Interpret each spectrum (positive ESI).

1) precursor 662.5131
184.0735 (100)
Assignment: Level 3: PC O-28:1 | C36H72NO7P | [M+H]+. Only the total of carbons and double bonds is known.
Peaks: 184.0735 = C5H15NO4P+

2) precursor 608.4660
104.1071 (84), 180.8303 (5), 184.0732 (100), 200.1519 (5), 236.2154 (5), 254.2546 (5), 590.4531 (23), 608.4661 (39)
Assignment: Level 3: LPC 24:0 | C32H66NO7P | [M+H]+. Branching and the place of the chain on the backbone are not determined.
Peaks: 608.4661 = C32H67NO7P+ precursor; 590.4531 = C32H65NO6P+; 184.0732 = C5H15NO4P+; 104.1071 = C5H14NO+

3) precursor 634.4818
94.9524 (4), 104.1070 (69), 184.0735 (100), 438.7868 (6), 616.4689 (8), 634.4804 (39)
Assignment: Ion C34H69NO7P+, likely [M+H]+ of C34H68NO7P; structure open. Class: Glycerophospholipids. Estimated probability 1.00.
Peaks: 634.4804 = C34H69NO7P+ precursor; 616.4689 = C34H67NO6P+; 184.0735 = C5H15NO4P+; 104.1070 = C5H14NO+; 94.9524 = O4P+

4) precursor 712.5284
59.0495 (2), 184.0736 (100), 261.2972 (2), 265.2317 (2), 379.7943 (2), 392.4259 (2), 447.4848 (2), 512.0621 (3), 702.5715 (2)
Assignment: Lipid: PC O-32:4 (C40H74NO7P, [M+H]+). Sum composition; the individual chains are not resolved.
Peaks: 184.0736 = C5H15NO4P+

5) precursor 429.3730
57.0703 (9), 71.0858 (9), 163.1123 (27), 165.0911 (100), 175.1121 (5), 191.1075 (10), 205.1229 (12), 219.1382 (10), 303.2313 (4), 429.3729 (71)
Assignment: Composition C29H49O2+; not identified further. Class: Prenol lipids. Estimated probability 0.99.
Peaks: 429.3729 = C29H49O2+ precursor; 303.2313 = C20H31O2+; 219.1382 = C14H19O2+; 205.1229 = C13H17O2+; 191.1075 = C12H15O2+; 175.1121 = C12H15O+; 165.0911 = C10H13O2+; 163.1123 = C11H15O+; 71.0858 = C5H11+; 57.0703 = C4H9+

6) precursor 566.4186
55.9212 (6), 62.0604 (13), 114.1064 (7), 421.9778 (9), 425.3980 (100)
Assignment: lysophosphatidylethanolamine; LPE 24:0; C29H60NO7P; [M+H]+. Branching and the place of the chain on the backbone are not determined.
Peaks: 425.3980 = C27H53O3+; 62.0604 = C2H8NO+

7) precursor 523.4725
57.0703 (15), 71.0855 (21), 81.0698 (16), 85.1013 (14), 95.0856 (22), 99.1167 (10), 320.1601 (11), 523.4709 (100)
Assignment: Composition C33H63O4+; not identified further. Class: Glycerolipids. Estimated probability 0.99.
Peaks: 523.4709 = C33H63O4+ precursor; 99.1167 = C7H15+; 95.0856 = C7H11+; 85.1013 = C6H13+; 81.0698 = C6H9+; 71.0855 = C5H11+; 57.0703 = C4H9+

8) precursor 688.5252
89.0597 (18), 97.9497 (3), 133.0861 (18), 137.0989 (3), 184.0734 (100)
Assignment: [M+H]+ of PC O-30:2, C38H74NO7P (rule-based lipid annotation). Only the total of carbons and double bonds is known.
Peaks: 184.0734 = C5H15NO4P+

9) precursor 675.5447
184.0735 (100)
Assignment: Ion C37H76N2O6P+, likely [M+H]+ of C37H75N2O6P; structure open. Estimated probability 0.95.
Peaks: 184.0735 = C5H15NO4P+

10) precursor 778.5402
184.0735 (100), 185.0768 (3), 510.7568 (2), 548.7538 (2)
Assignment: [M+H]+ of PC 36:6, C44H76NO8P (rule-based lipid annotation). Only the total of carbons and double bonds is known.
Peaks: 184.0735 = C5H15NO4P+

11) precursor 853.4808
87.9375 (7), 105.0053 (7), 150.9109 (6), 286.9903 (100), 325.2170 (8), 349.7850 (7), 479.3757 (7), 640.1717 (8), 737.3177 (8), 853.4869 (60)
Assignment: Unassigned.

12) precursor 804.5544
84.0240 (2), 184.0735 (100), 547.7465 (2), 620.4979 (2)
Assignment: Level 3: PC 38:7 | C46H78NO8P | [M+H]+.
Peaks: 184.0735 = C5H15NO4P+

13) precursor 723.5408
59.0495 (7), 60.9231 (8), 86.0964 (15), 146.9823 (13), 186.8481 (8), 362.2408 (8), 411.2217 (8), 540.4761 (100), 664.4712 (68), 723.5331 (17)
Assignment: Lipid SM 34:2;O2 (C39H77N2O6P, [M+Na]+); chains and positions are not fixed. Estimated probability 0.96.
Peaks: 664.4712 = C36H68NNaO6P+; 146.9823 = C2H5NaO4P+; 86.0964 = C5H12N+; 59.0495 = C3H7O+

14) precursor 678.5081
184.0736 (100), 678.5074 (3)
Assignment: Ion C36H73NO8P+, likely [M+H]+ of C36H72NO8P; structure open. Class: Glycerophospholipids. Estimated probability 1.00.
Peaks: 678.5074 = C36H73NO8P+ precursor; 184.0736 = C5H15NO4P+

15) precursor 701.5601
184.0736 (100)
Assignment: Lipid SM 34:2;O2 (C39H77N2O6P, [M+H]+); chains and positions are not fixed. Estimated probability 0.99.
Peaks: 184.0736 = C5H15NO4P+

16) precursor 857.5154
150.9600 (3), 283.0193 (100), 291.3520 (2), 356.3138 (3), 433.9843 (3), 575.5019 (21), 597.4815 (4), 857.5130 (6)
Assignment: Ion C43H79NaO13P+, likely [M+Na]+ of C43H79O13P; structure open. Estimated probability 0.97.
Peaks: 857.5130 = C43H79NaO13P+ precursor; 283.0193 = C6H13NaO9P+

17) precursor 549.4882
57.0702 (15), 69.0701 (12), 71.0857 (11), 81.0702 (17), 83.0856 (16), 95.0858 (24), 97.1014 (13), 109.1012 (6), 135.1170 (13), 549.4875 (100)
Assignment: Composition C35H65O4+; not identified further. Class: Glycerolipids. Estimated probability 1.00.
Peaks: 549.4875 = C35H65O4+ precursor; 135.1170 = C10H15+; 109.1012 = C8H13+; 97.1014 = C7H13+; 95.0858 = C7H11+; 83.0856 = C6H11+; 81.0702 = C6H9+; 71.0857 = C5H11+; 69.0701 = C5H9+; 57.0702 = C4H9+

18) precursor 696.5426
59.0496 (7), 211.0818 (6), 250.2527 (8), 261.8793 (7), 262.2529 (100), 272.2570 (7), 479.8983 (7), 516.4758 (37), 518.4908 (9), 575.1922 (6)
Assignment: Ion C40H74NO8+, likely [M+H]+ of C40H73NO8; structure open. Class: Sphingolipids. Estimated probability 0.90.
Peaks: 262.2529 = C18H32N+; 250.2527 = C17H32N+; 211.0818 = C7H15O7+; 59.0496 = C3H7O+

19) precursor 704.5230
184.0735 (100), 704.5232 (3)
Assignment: Ion C38H75NO8P+, likely [M+H]+ of C38H74NO8P; structure open. Class: Glycerophospholipids. Estimated probability 1.00.
Peaks: 704.5232 = C38H75NO8P+ precursor; 184.0735 = C5H15NO4P+

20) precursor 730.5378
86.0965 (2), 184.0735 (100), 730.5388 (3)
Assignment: Composition C40H77NO8P+; not identified further. Class: Glycerophospholipids. Estimated probability 0.91.
Peaks: 730.5388 = C40H77NO8P+ precursor; 184.0735 = C5H15NO4P+

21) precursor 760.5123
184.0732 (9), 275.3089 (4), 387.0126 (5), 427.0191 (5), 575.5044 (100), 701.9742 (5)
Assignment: PS 34:2, C40H74NO10P, [M+H]+; phosphatidylserine by its class-specific fragments. Sum composition; the individual chains are not resolved.
Peaks: 575.5044 = C37H67O4+

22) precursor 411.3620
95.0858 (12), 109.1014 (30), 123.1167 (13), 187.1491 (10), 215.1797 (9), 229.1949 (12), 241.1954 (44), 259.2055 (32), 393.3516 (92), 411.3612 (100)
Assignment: Composition C29H47O+; not identified further. Class: Steroids and steroid derivatives. Estimated probability 0.97.
Peaks: 411.3612 = C29H47O+ precursor; 393.3516 = C29H45+; 259.2055 = C18H27O+; 241.1954 = C18H25+; 229.1949 = C17H25+; 215.1797 = C16H23+; 187.1491 = C14H19+; 123.1167 = C9H15+; 109.1014 = C8H13+; 95.0858 = C7H11+

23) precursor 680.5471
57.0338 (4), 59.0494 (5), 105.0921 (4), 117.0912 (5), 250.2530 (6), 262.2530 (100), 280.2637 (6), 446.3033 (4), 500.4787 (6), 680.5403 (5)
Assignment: Ion C40H74NO7+, likely [M+H-H2O]+ of C40H75NO8; structure open. Class: Sphingolipids. Estimated probability 0.96.
Peaks: 680.5403 = C40H74NO7+ precursor; 280.2637 = C18H34NO+; 262.2530 = C18H32N+; 250.2530 = C17H32N+; 117.0912 = C6H13O2+; 59.0494 = C3H7O+; 57.0338 = C3H5O+

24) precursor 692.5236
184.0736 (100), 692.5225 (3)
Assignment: Ion C37H75NO8P+, likely [M+H]+ of C37H74NO8P; structure open. Class: Glycerophospholipids. Estimated probability 0.99.
Peaks: 692.5225 = C37H75NO8P+ precursor; 184.0736 = C5H15NO4P+

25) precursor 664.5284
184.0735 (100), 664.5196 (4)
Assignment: Lipid PC O-28:0 (C36H74NO7P, [M+H]+); chains and positions are not fixed. Estimated probability 0.99.
Peaks: 184.0735 = C5H15NO4P+

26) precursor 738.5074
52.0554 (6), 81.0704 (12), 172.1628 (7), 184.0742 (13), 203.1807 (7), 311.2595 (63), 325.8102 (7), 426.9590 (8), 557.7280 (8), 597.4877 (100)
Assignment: Composition C41H73NO8P+; not identified further. Class: Glycerophospholipids. Estimated probability 0.99.
Peaks: 597.4877 = C39H65O4+; 311.2595 = C19H35O3+; 184.0742 = C5H15NO4P+; 81.0704 = C6H9+

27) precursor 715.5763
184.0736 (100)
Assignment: Fragments are those of a sphingomyelin. Mass fits SM 35:2;O2, C40H79N2O6P, as [M+H]+. Only the total of carbons and double bonds is known.
Peaks: 184.0736 = C5H15NO4P+

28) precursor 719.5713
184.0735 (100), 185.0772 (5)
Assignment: Ion C39H80N2O7P+, likely [M+H]+ of C39H79N2O7P; structure open. Estimated probability 0.91.
Peaks: 184.0735 = C5H15NO4P+

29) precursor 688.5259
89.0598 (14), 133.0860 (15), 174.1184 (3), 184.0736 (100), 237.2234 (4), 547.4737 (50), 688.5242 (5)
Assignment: Lipid: PC O-30:2 (C38H74NO7P, [M+H]+). Only the total of carbons and double bonds is known.
Peaks: 688.5242 = C38H75NO7P+ precursor; 547.4737 = C35H63O4+; 184.0736 = C5H15NO4P+

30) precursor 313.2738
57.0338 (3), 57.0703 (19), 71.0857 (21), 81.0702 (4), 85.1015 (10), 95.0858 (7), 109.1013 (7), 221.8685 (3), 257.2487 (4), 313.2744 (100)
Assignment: Composition C19H37O3+; not identified further. Class: Glycerolipids. Estimated probability 1.00.
Peaks: 313.2744 = C19H37O3+ precursor; 257.2487 = C16H33O2+; 109.1013 = C8H13+; 95.0858 = C7H11+; 85.1015 = C6H13+; 81.0702 = C6H9+; 71.0857 = C5H11+; 57.0703 = C4H9+; 57.0338 = C3H5O+

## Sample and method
Organism: Homo sapiens
MS platform: Thermo Q Exactive Orbitrap
Extract: butanol-methanol 1:1
Strain: 22Rv1
Genotype: wild type control
Material: prostate cancer cells
This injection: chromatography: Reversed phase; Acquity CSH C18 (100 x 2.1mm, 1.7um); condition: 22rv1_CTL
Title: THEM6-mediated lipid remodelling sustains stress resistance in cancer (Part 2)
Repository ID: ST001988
